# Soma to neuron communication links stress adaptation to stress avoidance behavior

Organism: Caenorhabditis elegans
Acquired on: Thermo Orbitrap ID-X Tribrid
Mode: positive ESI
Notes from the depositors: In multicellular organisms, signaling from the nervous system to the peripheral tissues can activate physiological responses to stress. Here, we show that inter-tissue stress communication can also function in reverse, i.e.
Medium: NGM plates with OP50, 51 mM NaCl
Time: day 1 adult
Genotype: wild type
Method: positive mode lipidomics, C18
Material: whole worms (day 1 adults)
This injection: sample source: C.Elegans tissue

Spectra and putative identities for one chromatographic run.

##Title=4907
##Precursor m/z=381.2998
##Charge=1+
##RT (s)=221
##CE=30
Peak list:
MZ:381.299; rel_int:1.00; id:precursor
MZ:363.328; rel_int:0.14
MZ:265.252; rel_int:0.28; id:C18H33O+
MZ:151.149; rel_int:0.08
MZ:149.133; rel_int:0.09; id:C11H17+
MZ:137.133; rel_int:0.09; id:C10H17+
MZ:135.117; rel_int:0.24; id:C10H15+
MZ:123.116; rel_int:0.21; id:C9H15+
MZ:121.101; rel_int:0.21; id:C9H13+
MZ:111.117; rel_int:0.20; id:C8H15+
MZ:111.080; rel_int:0.09; id:C7H11O+
MZ:109.101; rel_int:0.41; id:C8H13+
MZ:107.085; rel_int:0.12; id:C8H11+
MZ:97.101; rel_int:0.37; id:C7H13+
MZ:95.085; rel_int:0.50; id:C7H11+
MZ:85.029; rel_int:0.07
MZ:83.085; rel_int:0.38; id:C6H11+
MZ:81.070; rel_int:0.30; id:C6H9+
MZ:69.070; rel_int:0.43; id:C5H9+
MZ:67.055; rel_int:0.12; id:C5H7+
MZ:57.070; rel_int:0.13; id:C4H9+
MZ:55.054; rel_int:0.12; id:C4H7+
$$$$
Composition C23H41O4+; not identified further. Class: Glycerolipids. (p = 1.00)

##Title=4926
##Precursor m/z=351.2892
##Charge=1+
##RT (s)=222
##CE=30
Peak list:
MZ:251.237; rel_int:0.61; id:C17H31O+
MZ:195.175; rel_int:0.33
MZ:181.159; rel_int:0.58; id:C12H21O+
MZ:165.165; rel_int:0.40
MZ:155.143; rel_int:0.39; id:C10H19O+
MZ:137.133; rel_int:0.42; id:C10H17+
MZ:123.117; rel_int:1.00; id:C9H15+
MZ:113.096; rel_int:0.25; id:C7H13O+
MZ:111.117; rel_int:0.73; id:C8H15+
MZ:109.101; rel_int:0.73; id:C8H13+
MZ:97.101; rel_int:0.62; id:C7H13+
MZ:97.064; rel_int:0.27; id:C6H9O+
MZ:95.942; rel_int:0.24
MZ:95.085; rel_int:0.38; id:C7H11+
MZ:70.019; rel_int:0.24
MZ:69.070; rel_int:0.63; id:C5H9+
MZ:55.054; rel_int:0.28; id:C4H7+
$$$$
Composition C22H39O3+; not identified further. (p = 1.00)

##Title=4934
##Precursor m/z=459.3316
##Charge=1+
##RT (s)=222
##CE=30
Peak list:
MZ:417.488; rel_int:0.10
MZ:381.299; rel_int:1.00; id:C23H41O4+
MZ:380.995; rel_int:0.09
MZ:339.290; rel_int:0.25
MZ:287.842; rel_int:0.10
MZ:265.251; rel_int:0.14
MZ:184.074; rel_int:0.11
MZ:117.054; rel_int:0.50; id:C5H9O3+
MZ:95.085; rel_int:0.15; id:C7H11+
MZ:83.086; rel_int:0.15; id:C6H11+
MZ:81.070; rel_int:0.09; id:C6H9+
MZ:59.060; rel_int:0.13
$$$$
C25H47O7+; most likely C25H46O7 as [M+H]+. No structure assigned. (p = 0.95).
Chance of each structure for C25H46O7 [M+H]+: CCCCCCCCCCCCCCCC(CC(=O)OC(CO)COC(C)=O)OC(C)=O (9%); not listed (91%)

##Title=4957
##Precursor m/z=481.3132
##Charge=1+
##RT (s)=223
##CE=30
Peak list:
MZ:481.313; rel_int:1.00; id:precursor
MZ:457.044; rel_int:0.02
MZ:421.292; rel_int:0.53; id:C23H42NaO5+
MZ:365.265; rel_int:0.03; id:C20H38NaO4+
MZ:340.297; rel_int:0.02
MZ:213.995; rel_int:0.02
MZ:200.772; rel_int:0.02
MZ:185.105; rel_int:0.02
MZ:109.101; rel_int:0.03; id:C8H13+
MZ:95.027; rel_int:0.02
MZ:89.060; rel_int:0.02
MZ:59.060; rel_int:0.02
$$$$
C25H46NaO7+; most likely C25H46O7 as [M+Na]+. No structure assigned. (p = 0.97)

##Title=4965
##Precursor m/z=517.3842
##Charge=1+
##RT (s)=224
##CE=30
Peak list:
MZ:485.291; rel_int:0.07
MZ:476.322; rel_int:0.12
MZ:444.459; rel_int:0.06
MZ:209.809; rel_int:0.07
MZ:181.117; rel_int:0.07
MZ:59.060; rel_int:1.00; id:C2H7N2+
$$$$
Composition C27H53N2O7+; not identified further. This ion alone may not settle the call. (p = 0.95)

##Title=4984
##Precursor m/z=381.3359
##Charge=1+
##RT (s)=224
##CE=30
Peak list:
MZ:363.329; rel_int:0.10
MZ:265.253; rel_int:0.59
MZ:247.243; rel_int:0.23
MZ:163.148; rel_int:0.12; id:C12H19+
MZ:151.148; rel_int:0.22; id:C11H19+
MZ:149.132; rel_int:0.29; id:C11H17+
MZ:135.116; rel_int:0.46; id:C10H15+
MZ:123.116; rel_int:0.29; id:C9H15+
MZ:121.101; rel_int:0.43; id:C9H13+
MZ:111.116; rel_int:0.33; id:C8H15+
MZ:109.101; rel_int:0.77; id:C8H13+
MZ:107.085; rel_int:0.16; id:C8H11+
MZ:97.101; rel_int:0.69; id:C7H13+
MZ:95.085; rel_int:1.00; id:C7H11+
MZ:93.070; rel_int:0.15; id:C7H9+
MZ:83.085; rel_int:0.75; id:C6H11+
MZ:81.070; rel_int:0.65; id:C6H9+
MZ:71.085; rel_int:0.16; id:C5H11+
MZ:69.070; rel_int:0.76; id:C5H9+
MZ:67.054; rel_int:0.33; id:C5H7+
MZ:57.070; rel_int:0.27; id:C4H9+
MZ:55.054; rel_int:0.29; id:C4H7+
$$$$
Composition C24H45O3+; not identified further. (p = 1.00)

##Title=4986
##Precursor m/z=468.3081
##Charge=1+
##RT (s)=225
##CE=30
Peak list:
MZ:407.256; rel_int:0.03
MZ:343.224; rel_int:0.02
MZ:328.293; rel_int:0.04
MZ:327.289; rel_int:1.00; id:C20H39O3+
MZ:296.295; rel_int:0.08; id:C19H38NO+
MZ:216.063; rel_int:0.03
MZ:155.010; rel_int:0.05; id:C3H8O5P+
MZ:89.059; rel_int:0.02
MZ:62.060; rel_int:0.12; id:C2H8NO+
$$$$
Fragments are those of a lysophosphatidylethanolamine. Mass fits LPE 17:0, C22H46NO7P, as [M+H]+.

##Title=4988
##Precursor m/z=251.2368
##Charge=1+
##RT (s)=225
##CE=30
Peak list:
MZ:251.237; rel_int:0.64; id:precursor
MZ:181.159; rel_int:0.56; id:C12H21O+
MZ:165.164; rel_int:0.15
MZ:155.143; rel_int:0.24; id:C10H19O+
MZ:148.102; rel_int:0.14
MZ:143.885; rel_int:0.17
MZ:137.132; rel_int:0.26; id:C10H17+
MZ:123.116; rel_int:0.21; id:C9H15+
MZ:121.101; rel_int:0.20; id:C9H13+
MZ:111.117; rel_int:1.00; id:C8H15+
MZ:97.101; rel_int:0.31; id:C7H13+
MZ:95.085; rel_int:0.16; id:C7H11+
MZ:71.086; rel_int:0.16; id:C5H11+
MZ:69.070; rel_int:0.78; id:C5H9+
$$$$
Composition C17H31O+; not identified further. (p = 0.96)

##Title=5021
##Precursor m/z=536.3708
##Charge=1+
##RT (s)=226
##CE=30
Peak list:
MZ:536.370; rel_int:0.28; id:precursor
MZ:518.360; rel_int:0.10; id:C27H53NO6P+
MZ:353.304; rel_int:0.03
MZ:258.110; rel_int:0.02
MZ:184.073; rel_int:1.00; id:C5H15NO4P+
MZ:104.107; rel_int:0.67; id:C5H14NO+
MZ:86.096; rel_int:0.05; id:C5H12N+
$$$$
Fragments are those of a lysophosphatidylcholine. Mass fits LPC 19:1, C27H54NO7P, as [M+H]+.

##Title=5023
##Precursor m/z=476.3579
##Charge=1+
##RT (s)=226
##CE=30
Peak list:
MZ:382.304; rel_int:0.03
MZ:381.300; rel_int:1.00; id:C23H41O4+
MZ:339.289; rel_int:0.28; id:C21H39O3+
MZ:265.253; rel_int:0.10; id:C18H33O+
MZ:247.242; rel_int:0.03
MZ:229.900; rel_int:0.02
MZ:159.065; rel_int:0.05; id:C7H11O4+
MZ:135.117; rel_int:0.03
MZ:123.117; rel_int:0.02
MZ:117.054; rel_int:0.66; id:C5H9O3+
MZ:102.127; rel_int:0.02
MZ:95.085; rel_int:0.04
MZ:90.081; rel_int:0.02
MZ:88.112; rel_int:0.02
MZ:59.061; rel_int:0.03
MZ:57.033; rel_int:0.04
$$$$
C25H50NO7+; most likely C25H46O7 as [M+NH4]+. No structure assigned. (p = 0.99).
Chance of each structure for C25H46O7 [M+NH4]+: CCCCCCCCCCCCCCCC(CC(=O)OC(CO)COC(C)=O)OC(C)=O (9%); not listed (91%)

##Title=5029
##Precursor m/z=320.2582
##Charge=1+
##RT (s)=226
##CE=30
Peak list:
MZ:320.258; rel_int:1.00; id:precursor
MZ:303.230; rel_int:0.33
MZ:302.248; rel_int:0.77; id:C20H32NO+
MZ:191.108; rel_int:0.08
MZ:123.117; rel_int:0.06; id:C9H15+
MZ:107.084; rel_int:0.06; id:C8H11+
MZ:99.043; rel_int:0.06; id:C5H7O2+
MZ:97.065; rel_int:0.09; id:C6H9O+
MZ:95.086; rel_int:0.26; id:C7H11+
MZ:81.069; rel_int:0.07; id:C6H9+
$$$$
Composition C20H34NO2+; not identified further. (p = 1.00)

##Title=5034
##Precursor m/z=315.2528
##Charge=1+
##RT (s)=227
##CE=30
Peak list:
MZ:259.191; rel_int:0.25
MZ:203.127; rel_int:0.89; id:C10H19O4+
MZ:185.117; rel_int:0.75; id:C10H17O3+
MZ:157.123; rel_int:0.23; id:C9H17O2+ (*CCCCC(=O)OCCCC)
MZ:139.112; rel_int:1.00; id:C9H15O+
MZ:121.101; rel_int:0.33; id:C9H13+
$$$$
Neutral formula C18H34O4 ([M+H]+); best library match Dibutyl sebacate, SMILES C(=O)(CCCCCCCCC(=O)OCCCC)OCCCC.

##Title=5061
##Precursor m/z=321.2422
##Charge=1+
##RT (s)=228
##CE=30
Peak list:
MZ:304.233; rel_int:0.08
MZ:303.229; rel_int:0.42
MZ:285.222; rel_int:0.06
MZ:257.227; rel_int:0.10; id:C19H29+
MZ:219.139; rel_int:0.05
MZ:207.211; rel_int:0.21; id:C15H27+
MZ:191.107; rel_int:0.15; id:C12H15O2+
MZ:177.092; rel_int:0.04
MZ:151.148; rel_int:0.08; id:C11H19+
MZ:149.132; rel_int:0.05; id:C11H17+
MZ:147.117; rel_int:0.05; id:C11H15+
MZ:145.101; rel_int:0.06; id:C11H13+
MZ:137.132; rel_int:0.05; id:C10H17+
MZ:123.117; rel_int:0.09; id:C9H15+
MZ:121.102; rel_int:0.05; id:C9H13+
MZ:111.117; rel_int:0.05; id:C8H15+
MZ:109.101; rel_int:0.09; id:C8H13+
MZ:95.085; rel_int:1.00; id:C7H11+
MZ:83.085; rel_int:0.06; id:C6H11+
MZ:82.083; rel_int:0.04
MZ:81.070; rel_int:0.06; id:C6H9+
MZ:69.070; rel_int:0.05; id:C5H9+
$$$$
Composition C20H33O3+; not identified further. (p = 1.00)

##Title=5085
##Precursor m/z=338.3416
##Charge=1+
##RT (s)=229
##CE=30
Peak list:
MZ:338.340; rel_int:1.00; id:precursor
MZ:321.315; rel_int:0.24; id:C22H41O+
MZ:296.291; rel_int:0.20
MZ:292.323; rel_int:0.15
MZ:259.186; rel_int:0.15
MZ:149.131; rel_int:0.17; id:C11H17+
MZ:111.116; rel_int:0.23; id:C8H15+
MZ:109.100; rel_int:0.18; id:C8H13+
MZ:103.000; rel_int:0.17
MZ:95.085; rel_int:0.18; id:C7H11+
MZ:69.069; rel_int:0.20; id:C5H9+
MZ:57.070; rel_int:0.19; id:C4H9+
$$$$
Composition C22H44NO+; not identified further. (p = 0.99)

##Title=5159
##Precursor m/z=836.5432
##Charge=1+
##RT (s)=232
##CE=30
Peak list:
MZ:653.437; rel_int:0.02
MZ:185.076; rel_int:0.04
MZ:184.073; rel_int:1.00; id:C5H15NO4P+
MZ:125.000; rel_int:0.02
$$$$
C46H79NO10P+; most likely C46H78NO10P as [M+H]+. No structure assigned. Class: Glycerophospholipids. (p = 0.93)

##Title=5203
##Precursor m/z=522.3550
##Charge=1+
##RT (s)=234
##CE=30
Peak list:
MZ:518.085; rel_int:0.06
MZ:382.305; rel_int:0.07
MZ:381.299; rel_int:1.00; id:C23H41O4+
MZ:353.306; rel_int:0.47; id:C25H39N+•
MZ:325.704; rel_int:0.06
MZ:210.906; rel_int:0.07
MZ:202.781; rel_int:0.06
MZ:184.073; rel_int:0.12; id:C5H15NO4P+
MZ:175.161; rel_int:0.06
MZ:170.057; rel_int:0.07; id:C4H13NO4P+
MZ:128.887; rel_int:0.06
MZ:127.925; rel_int:0.06
MZ:104.107; rel_int:0.09; id:C5H14NO+
MZ:95.085; rel_int:0.06; id:C7H11+
MZ:88.112; rel_int:0.13; id:C5H14N+
MZ:72.081; rel_int:0.92; id:C4H10N+
$$$$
Tentative composition C26H53NO7P+. (p = 0.62)

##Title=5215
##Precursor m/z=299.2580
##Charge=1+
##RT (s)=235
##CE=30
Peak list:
MZ:251.914; rel_int:0.81
MZ:191.832; rel_int:0.88
MZ:83.085; rel_int:0.95; id:C6H11+
MZ:57.070; rel_int:1.00; id:C4H9+
$$$$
Composition C18H35O3+; not identified further. (p = 0.92)

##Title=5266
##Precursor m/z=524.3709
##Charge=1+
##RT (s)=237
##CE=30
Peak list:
MZ:524.371; rel_int:0.25; id:precursor
MZ:506.362; rel_int:0.10
MZ:341.306; rel_int:0.02
MZ:184.073; rel_int:1.00; id:C5H15NO4P+
MZ:104.107; rel_int:0.64; id:C5H14NO+
MZ:86.097; rel_int:0.05; id:C5H12N+
$$$$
LPC 18:0, C26H54NO7P, [M+H]+; lysophosphatidylcholine by its class-specific fragments.

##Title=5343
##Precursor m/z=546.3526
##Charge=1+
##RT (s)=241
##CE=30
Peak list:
MZ:546.349; rel_int:0.09; id:precursor
MZ:488.282; rel_int:0.08
MZ:487.279; rel_int:1.00; id:C23H45NaO7P+
MZ:341.308; rel_int:0.07
MZ:146.982; rel_int:0.08
MZ:104.107; rel_int:0.81; id:C5H14NO+
MZ:88.112; rel_int:0.06
MZ:86.096; rel_int:0.16; id:C5H12N+
$$$$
C26H54NO7P, seen as [M+Na]+: LPC 18:0. Compound class: lysophosphatidylcholine.

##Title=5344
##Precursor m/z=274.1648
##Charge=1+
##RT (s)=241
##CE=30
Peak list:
MZ:257.141; rel_int:0.75
MZ:239.128; rel_int:1.00; id:C13H19O4+
MZ:221.118; rel_int:0.58; id:C13H17O3+
MZ:193.122; rel_int:0.80; id:C12H17O2+
MZ:113.060; rel_int:0.56; id:C6H9O2+
$$$$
Composition C13H24NO5+; not identified further. (p = 0.97)

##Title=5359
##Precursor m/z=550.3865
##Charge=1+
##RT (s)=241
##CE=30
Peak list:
MZ:550.387; rel_int:0.21; id:precursor
MZ:532.376; rel_int:0.10; id:C28H55NO6P+
MZ:367.322; rel_int:0.02
MZ:258.109; rel_int:0.02
MZ:184.073; rel_int:1.00; id:C5H15NO4P+
MZ:104.107; rel_int:0.65; id:C5H14NO+
MZ:86.096; rel_int:0.06; id:C5H12N+
MZ:72.080; rel_int:0.03
$$$$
Lipid: LPC 20:1 (C28H56NO7P, [M+H]+).

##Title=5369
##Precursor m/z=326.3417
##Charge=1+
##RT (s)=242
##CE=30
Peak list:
MZ:326.342; rel_int:1.00; id:precursor
MZ:309.278; rel_int:0.01
MZ:308.291; rel_int:0.01
MZ:285.297; rel_int:0.02
MZ:284.336; rel_int:0.02
MZ:284.295; rel_int:0.48; id:C18H38NO+
MZ:266.284; rel_int:0.01
MZ:109.101; rel_int:0.02
MZ:97.101; rel_int:0.01
MZ:95.085; rel_int:0.03; id:C7H11+
MZ:88.112; rel_int:0.01
MZ:83.085; rel_int:0.02
MZ:81.070; rel_int:0.02
MZ:69.070; rel_int:0.01
MZ:62.060; rel_int:0.18; id:C2H8NO+
$$$$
C21H44NO+; most likely C21H43NO as [M+H]+. No structure assigned. (p = 0.83).
Chance of each structure for C21H43NO [M+H]+: N-propan-2-yloctadecanamide, CCCCCCCCCCCCCCCCCC(=O)NC(C)C (21%); not listed (79%)

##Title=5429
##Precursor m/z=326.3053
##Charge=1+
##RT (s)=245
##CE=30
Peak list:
MZ:308.332; rel_int:0.03
MZ:284.335; rel_int:0.03
MZ:284.295; rel_int:1.00; id:C18H38NO+
MZ:281.051; rel_int:0.02
MZ:266.283; rel_int:0.04
MZ:95.085; rel_int:0.03
MZ:62.060; rel_int:0.07; id:C2H8NO+
$$$$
Composition C20H40NO2+; not identified further. (p = 0.99)

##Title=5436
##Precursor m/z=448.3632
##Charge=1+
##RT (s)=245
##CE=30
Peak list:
MZ:413.325; rel_int:0.28; id:C24H45O5+
MZ:339.289; rel_int:1.00; id:C21H39O3+
MZ:265.252; rel_int:0.25
MZ:194.921; rel_int:0.08
MZ:149.080; rel_int:0.08; id:C6H13O4+
MZ:135.117; rel_int:0.10; id:C10H15+
MZ:131.071; rel_int:0.17; id:C6H11O3+
MZ:121.101; rel_int:0.10; id:C9H13+
MZ:97.065; rel_int:0.08; id:C6H9O+
MZ:95.086; rel_int:0.12; id:C7H11+
MZ:88.112; rel_int:0.37
MZ:75.044; rel_int:0.15; id:C3H7O2+
MZ:57.033; rel_int:0.14; id:C3H5O+
$$$$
Composition C24H50NO6+; not identified further. Class: Glycerolipids. (p = 1.00)

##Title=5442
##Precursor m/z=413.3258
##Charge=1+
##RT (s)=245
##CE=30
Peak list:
MZ:413.326; rel_int:0.20; id:precursor
MZ:339.284; rel_int:0.14
MZ:265.252; rel_int:0.27; id:C18H33O+
MZ:247.242; rel_int:0.16; id:C18H31+
MZ:149.133; rel_int:0.35; id:C11H17+
MZ:135.117; rel_int:0.34; id:C10H15+
MZ:131.071; rel_int:0.32; id:C6H11O3+
MZ:123.117; rel_int:0.24; id:C9H15+
MZ:121.101; rel_int:0.40; id:C9H13+
MZ:111.116; rel_int:0.15; id:C8H15+
MZ:109.101; rel_int:0.38; id:C8H13+
MZ:97.101; rel_int:0.34; id:C7H13+
MZ:95.085; rel_int:0.43; id:C7H11+
MZ:83.086; rel_int:0.34; id:C6H11+
MZ:81.070; rel_int:0.36; id:C6H9+
MZ:75.044; rel_int:0.90; id:C3H7O2+
MZ:69.070; rel_int:0.40; id:C5H9+
MZ:57.033; rel_int:1.00; id:C3H5O+
$$$$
Composition C24H45O5+; not identified further. (p = 0.98)
